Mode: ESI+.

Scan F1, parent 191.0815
91.0540,9% = C7H7+ (loss of C3H4N2O2)
92.0494,10% = C6H6N+ (loss of C4H5NO2)
95.0490,10% = C6H7O+ (loss of C4H4N2O)
102.0463,2%
108.9041,3%
109.0520,3%
111.0438,2%
116.0881,2%
117.0571,2%
118.0648,26% = C8H8N+ (loss of C2H3NO2)
120.0442,27% = C7H6NO+ (loss of C3H5NO)
128.0492,43% = C9H6N+ (loss of CH5NO2)
129.0444,6% = C8H5N2+ (loss of C2H6O2)
129.0570,34% = C9H7N+•
130.0648,100% = C9H8N+ (loss of CH3NO2)
131.0724,6%
132.0441,12% = C8H6NO+ (loss of C2H5NO)
133.0518,9%
144.0439,8% = C9H6NO+ (loss of CH5NO)
145.0756,61% = C9H9N2+ (loss of CH2O2)
146.0597,78% = C9H8NO+ (loss of CH3NO)
146.0833,8%
148.0389,16% = C8H6NO2+ (loss of C2H5N)
155.0597,2%
156.0432,2%
158.0831,4%
173.0705,55% = C10H9N2O+ (loss of H2O)
174.0782,57% = C10H10N2O+•
191.0806,12% = C10H11N2O2+ precursor
Annotation: Likely formula C10H10N2O2 ([M+H]+, ion C10H11N2O2+). (p = 0.83). It comes off at 37 s.

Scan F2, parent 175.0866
89.0085,7%
104.0492,14% = C7H6N+ (loss of C3H5NO)
107.9139,6%
130.0649,83% = C9H8N+ (loss of CH3NO)
132.0441,100% = C8H6NO+ (loss of C2H5N)
157.0755,25% = C10H9N2+ (loss of H2O)
158.0596,66% = C10H8NO+ (loss of NH3)
175.0860,11% = C10H11N2O+ precursor
Annotation: Likely formula C10H10N2O ([M+H]+, ion C10H11N2O+). (p = 0.91). It comes off at 43 s.

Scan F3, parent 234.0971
70.0287,4% = C3H4NO+ (loss of C6H12O5)
72.0444,6% = C3H6NO+ (loss of C6H10O5)
84.0444,16% = C4H6NO+ (loss of C5H10O5)
85.0282,3% = C4H5O2+ (loss of C5H11NO4)
86.0599,7% = C4H8NO+ (loss of C5H8O5)
88.0393,3% = C3H6NO2+ (loss of C6H10O4)
90.0601,3%
96.0444,16% = C5H6NO+ (loss of C4H10O5)
97.0283,4% = C5H5O2+ (loss of C4H11NO4)
98.0597,11% = C5H8NO+ (loss of C4H8O5)
99.0438,9% = C5H7O2+ (loss of C4H9NO4)
101.0443,3%
102.0545,3% = C4H8NO2+ (loss of C5H8O4)
107.8465,3%
114.0545,6% = C5H8NO2+ (loss of C4H8O4)
116.0700,4% = C5H10NO2+ (loss of C4H6O4)
126.0545,12% = C6H8NO2+ (loss of C3H8O4)
127.0386,6% = C6H7O3+ (loss of C3H9NO3)
128.0701,7% = C6H10NO2+ (loss of C3H6O4)
136.9402,7%
143.1417,3%
144.0653,20% = C6H10NO3+ (loss of C3H6O3)
150.9190,3%
156.0650,11% = C7H10NO3+ (loss of C2H6O3)
158.0816,3% = C7H12NO3+ (loss of C2H4O3)
168.0650,16% = C8H10NO3+ (loss of CH6O3)
174.0758,4% = C7H12NO4+ (loss of C2H4O2)
183.7875,3%
184.0044,3%
186.0757,22% = C8H12NO4+ (loss of CH4O2)
198.0754,17% = C9H12NO4+ (loss of 2 H2O)
204.0856,14% = C8H14NO5+ (loss of CH2O)
208.9835,3%
216.0859,7% = C9H14NO5+ (loss of H2O)
234.0965,100% = C9H16NO6+ precursor
Annotation: Ion formula C9H16NO6+; adduct and structure open. (p = 1.00). It comes off at 62 s.

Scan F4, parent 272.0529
76.9504,10%
81.0698,72% = C6H9+ (loss of C3H6KNO6)
84.0806,18% = C5H10N+ (loss of C4H5KO6)
95.1230,9%
112.8955,17%
115.0385,26% = C5H7O3+ (loss of C4H8KNO3)
118.8858,9%
123.1166,100%
140.1430,30%
272.0522,29% = C9H15KNO6+ precursor
Annotation: Ion formula C9H15KNO6+; adduct and structure open. This ion alone may not settle the call. (p = 0.95). It comes off at 63 s.

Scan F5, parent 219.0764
118.0647,2%
128.0493,12% = C9H6N+ (loss of C2H5NO3)
131.0599,6% = C8H7N2+ (loss of C3H4O3)
136.9399,8%
145.0756,3%
146.0596,100% = C9H8NO+ (loss of C2H3NO2)
219.0759,3% = C11H11N2O3+ precursor
Annotation: Likely formula C11H10N2O3 ([M+H]+, ion C11H11N2O3+). (p = 0.82). It comes off at 85 s.

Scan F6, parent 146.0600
90.9421,33%
91.0541,45% = C7H7+ (loss of C2HNO)
117.0570,5% = C8H7N+•
117.9526,17%
118.0648,54% = C8H8N+ (loss of CO)
119.0681,7%
121.9978,4%
128.0491,32% = C9H6N+ (loss of H2O)
129.0443,5%
146.0597,100% = C9H8NO+ precursor
Annotation: Ion formula C9H8NO+; adduct and structure open. Possibly formed in the source. (p = 1.00). It comes off at 93 s.

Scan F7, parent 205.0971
91.0542,5% = C7H7+ (loss of C4H6N2O2)
115.0541,7% = C9H7+ (loss of C2H6N2O2)
117.0571,4%
117.0698,4% = C9H9+ (loss of C2H4N2O2)
118.0650,70% = C8H8N+ (loss of C3H5NO2)
130.0650,5% = C9H8N+ indolylmethyl (quinolinium)
132.0806,14% = C9H10N+ (loss of C2H3NO2)
142.0649,7% = C10H8N+ (loss of CH5NO2)
143.0727,12% = C10H9N+•
144.0805,23% = C10H10N+ (loss of CH3NO2)
146.0597,100% = C9H8NO+ (loss of C2H5NO)
159.0913,11% = C10H11N2+ tryptophan immonium
160.0754,2% = C10H10NO+ (loss of CH3NO)
170.0596,8% = C11H8NO+ (loss of H2O + NH3)
188.0701,79% = C11H10NO2+ (loss of NH3)
Annotation: Level 2: Tryptophan | C11H12N2O2 | [M+H]+ | NC(Cc1c[nH]c2ccccc12)C(=O)O. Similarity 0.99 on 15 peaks. It comes off at 102 s.

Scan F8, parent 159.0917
76.0343,4%
85.0794,4%
105.0697,4% = C8H9+ (loss of C2H2N2)
115.0540,39% = C9H7+ (loss of CH4N2)
117.0570,46% = C8H7N+•
118.0648,4% = C8H8N+ (loss of C2H3N)
130.0648,39% = C9H8N+ (loss of CH3N)
131.0680,4%
132.0805,100% = C9H10N+ (loss of HCN)
139.0127,3%
142.0647,16% = C10H8N+ (loss of NH3)
159.0914,72% = C10H11N2+ precursor
Annotation: Likely formula C10H10N2 ([M+H]+, ion C10H11N2+). Class: Indoles and derivatives. (p = 0.92). It comes off at 104 s.
Possible structures for C10H10N2 [M+H]+ (probability): 1,2,3,4-tetrahydropyrrolo[2,3-b]indole, c1ccc2c3c([nH]c2c1)NCC3 38%; 3-(aziridin-2-yl)-1H-indole, c1ccc2c(C3CN3)c[nH]c2c1 10%; 2-(1H-indol-3-yl)ethanimine, N=CCc1c[nH]c2ccccc12 6%; not listed 46%

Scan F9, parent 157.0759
86.0628,4%
103.0540,9% = C8H7+ (loss of C2H2N2)
113.0386,7% = C9H5+ (loss of CH4N2)
130.0648,93% = C9H8N+ (loss of HCN)
140.0490,16% = C10H6N+ (loss of NH3)
146.8775,5%
157.0756,100% = C10H9N2+ precursor
Annotation: Likely formula C10H8N2 ([M+H]+, ion C10H9N2+). (p = 0.81). It comes off at 109 s.

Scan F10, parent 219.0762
128.0492,11% = C9H6N+ (loss of C2H5NO3)
136.9399,13%
146.0597,100% = C9H8NO+ (loss of C2H3NO2)
183.1164,2%
209.2466,3%
Annotation: Likely formula C11H10N2O3 ([M+H]+, ion C11H11N2O3+). (p = 0.91). It comes off at 117 s.

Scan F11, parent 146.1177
60.0521,4%
60.9969,5%
73.9962,4%
86.0963,100% = C5H12N+ (loss of C2H4O2)
90.9420,42%
104.9920,9%
112.9913,4%
117.9527,15%
146.1165,8% = C7H16NO2+ precursor
Annotation: Ion formula C7H16NO2+; adduct and structure open. (p = 0.98). It comes off at 129 s.

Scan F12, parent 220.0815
73.0283,3% = C3H5O2+ (loss of C5H9NO4)
74.0236,10% = C2H4NO2+ (loss of C6H10O4)
74.0600,26% = C3H8NO+ (loss of C5H6O5)
84.0443,9% = C4H6NO+ (loss of C4H8O5)
85.0282,3%
101.0232,22% = C4H5O3+ (loss of C4H9NO3)
102.0548,100% = C4H8NO2+ (loss of C4H6O4)
120.0653,23% = C4H10NO3+ (loss of C4H4O3)
138.0545,2%
184.0597,4%
220.0808,6% = C8H14NO6+ precursor
Annotation: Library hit: O-succinyl-homoserine; C8H13NO6; [M+H]+; O(CCC(N)C(=O)O)C(=O)CCC(=O)O. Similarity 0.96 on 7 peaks. It comes off at 300 s.

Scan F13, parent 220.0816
66.9810,5%
74.0234,13% = C2H4NO2+ (loss of C6H10O4)
74.0599,41% = C3H8NO+ (loss of C5H6O5)
84.0442,13% = C4H6NO+ (loss of C4H8O5)
101.0231,21% = C4H5O3+ (loss of C4H9NO3)
102.0548,100% = C4H8NO2+ (loss of C4H6O4)
120.0652,21% = C4H10NO3+ (loss of C4H4O3)
124.0035,5%
165.0658,6%
220.0811,8% = C8H14NO6+ precursor
Annotation: C8H13NO6, seen as [M+H]+. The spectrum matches O-succinyl-homoserine, NC(CCOC(=O)CCC(=O)O)C(=O)O (MSI level 2). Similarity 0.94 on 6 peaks. It comes off at 363 s.

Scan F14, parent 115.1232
60.0531,5%
72.0807,100% = C4H10N+ (loss of C2H5N)
72.0828,13%
111.1319,6%
115.1222,10% = C6H15N2+ precursor
Annotation: Ion formula C6H15N2+; adduct and structure open. (p = 0.98). It comes off at 652 s.

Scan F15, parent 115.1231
72.0807,100% = C4H10N+ (loss of C2H5N)
79.9084,6%
80.0573,9%
90.0312,6%
93.0298,6%
115.1224,10% = C6H15N2+ precursor
Annotation: Ion formula C6H15N2+; adduct and structure open. (p = 0.98). It comes off at 737 s.

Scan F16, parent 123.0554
70.8912,6%
71.0035,7%
79.0175,8% = C5H3O+ (loss of CH4N2)
80.0494,43% = C5H6N+ (loss of HNCO)
96.0441,14% = C5H6NO+ (loss of HCN)
123.0549,100% = C6H7N2O+ precursor
Annotation: Likely formula C6H6N2O ([M+H]+, ion C6H7N2O+). (p = 0.98). It comes off at 807 s.
Possible structures for C6H6N2O [M+H]+ (probability): Nicotinamide, NC(=O)c1cccnc1 30%; Isonicotinamide, NC(=O)c1ccncc1 30%; not listed 40%

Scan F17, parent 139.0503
70.0648,22%
93.0444,43% = C5H5N2+ (loss of CH2O2)
95.0601,13% = C5H7N2+ (loss of CO2)
97.0759,26%
98.0961,13%
107.8494,11%
110.0834,12%
111.0913,42%
121.0392,100% = C6H5N2O+ (loss of H2O)
139.0498,12% = C6H7N2O2+ precursor
Annotation: Likely formula C6H6N2O2 ([M+H]+, ion C6H7N2O2+). (p = 0.99). It comes off at 811 s.
Possible structures for C6H6N2O2 [M+H]+ (probability): Urocanic acid, O=C(O)C=Cc1cnc[nH]1 36%; 2-aminonicotinic acid, Nc1ncccc1C(=O)O 5%; not listed 59%

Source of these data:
Instrument: Thermo Fusion
Run type: standard
Material: metabolite standards
Method: positive ion mode
Dataset: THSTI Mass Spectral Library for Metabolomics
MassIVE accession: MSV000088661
